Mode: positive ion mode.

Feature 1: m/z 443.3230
big peaks, above 33% of base peak: 72.0811 [C4H10N+], 86.0966 [C5H12N+], 185.1651 [C10H21N2O+], 213.1598 [C11H21N2O2+]
mid-size peaks, 8-33%: 120.0807 [C8H10N+], 171.1494 [C9H19N2O+], 199.1441 [C10H19N2O2+], 231.1705 [C11H23N2O3+], 245.1862 [C12H25N2O3+]
small peaks, below 8%: 70.0654 [C4H8N+], 121.0844, 132.1018 [C6H14NO2+], 136.0759 [C8H10NO+], 199.1801 [C11H23N2O+], 227.1749 [C12H23N2O2+], 250.1272, 312.2290 [C16H30N3O3+], 407.2028
Call: C22H43N4O5+; most likely C22H42N4O5 as [M+H]+. No structure assigned. RT = 3.2 min

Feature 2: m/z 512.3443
big peaks, above 33% of base peak: 70.0655 [C4H8N+], 86.0966 [C5H12N+], 173.0921 [C7H13N2O3+], 183.1493 [C10H19N2O+], 211.1442 [C11H19N2O2+]
mid-size peaks, 8-33%: 72.0812 [C4H10N+], 141.1022 [C7H13N2O+], 169.0972 [C8H13N2O2+], 199.1805 [C11H23N2O+], 227.1758 [C12H23N2O2+], 286.1756 [C13H24N3O4+], 324.2296 [C19H32O4+•]
small peaks, below 8%: 169.1330 [C9H17N2O+], 185.1278 [C9H17N2O2+], 197.1289 [C10H17N2O2+], 268.1644, 284.1974 [C14H26N3O3+], 512.3406 [precursor]
Call: C25H46N5O6+; most likely C25H45N5O6 as [M+H]+. No structure assigned. RT = 3.2 min

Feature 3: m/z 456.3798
big peaks, above 33% of base peak: 100.1121 [C6H14N+]
mid-size peaks, 8-33%: 86.0964 [C5H12N+], 146.1174 [C7H16NO2+], 149.1327 [C11H17+], 166.1593 [C11H20N+], 293.2587 [C18H33N2O+]
small peaks, below 8%: 69.0703, 70.0654 [C4H8N+], 81.0700 [C6H9+], 84.0810, 93.0699 [C7H9+], 107.0856 [C8H11+], 114.0912 [C6H12NO+], 184.1706, 200.1835, 311.2695 [C18H35N2O2+], 339.2648 [C19H35N2O3+], 438.3705 [C25H48N3O3+ loss of H2O]
Call: C25H50N3O4+; most likely C25H49N3O4 as [M+H]+. No structure assigned. RT = 3.2 min

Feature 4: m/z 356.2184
big peaks, above 33% of base peak: 86.0966 [C5H12N+], 132.1020 [C6H14NO2+], 197.1284 [C10H17N2O2+]
mid-size peaks, 8-33%: 84.0446 [C4H6NO+], 129.0661 [C5H9N2O2+]
small peaks, below 8%: 63.0303, 68.0472, 69.0703, 70.0655 [C4H8N+], 93.8655, 98.8731, 116.0704 [C5H10NO2+], 129.8779, 225.1242, 229.1561, 263.8818
Call: The ion is C17H30N3O5+. RT = 3.3 min

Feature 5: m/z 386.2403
big peaks, above 33% of base peak: 70.0655 [C4H8N+], 158.0927 [C6H12N3O2+], 386.2401 [precursor]
mid-size peaks, 8-33%: 60.0561, 72.0811 [C4H10N+], 86.0966 [C5H12N+], 112.0870 [C5H10N3+], 115.0865 [C5H11N2O+], 116.0708 [C5H10NO2+], 175.1193 [C6H15N4O2+], 184.1332 [C10H18NO2+]
small peaks, below 8%: 55.0548 [C4H7+], 118.0196, 120.0807 [C8H10N+], 121.0838, 130.0966 [C5H12N3O+], 150.0791, 156.1387 [C9H18NO+]
Call: C17H32N5O5+; most likely C17H31N5O5 as [M+H]+. No structure assigned. RT = 3.2 min.
Possible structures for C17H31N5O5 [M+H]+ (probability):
7% CC(C)CC(NC(=O)C(=O)C(C)C)C(=O)NC(CCCN=C(N)N)C(=O)O (in silico)
6% CCC(C)C(NC(=O)C(=O)C(C)C)C(=O)NC(CCCN=C(N)N)C(=O)O (in silico)
87% something else

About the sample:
Source given for the study: environmental samples
MS platform: Q Exactive
Study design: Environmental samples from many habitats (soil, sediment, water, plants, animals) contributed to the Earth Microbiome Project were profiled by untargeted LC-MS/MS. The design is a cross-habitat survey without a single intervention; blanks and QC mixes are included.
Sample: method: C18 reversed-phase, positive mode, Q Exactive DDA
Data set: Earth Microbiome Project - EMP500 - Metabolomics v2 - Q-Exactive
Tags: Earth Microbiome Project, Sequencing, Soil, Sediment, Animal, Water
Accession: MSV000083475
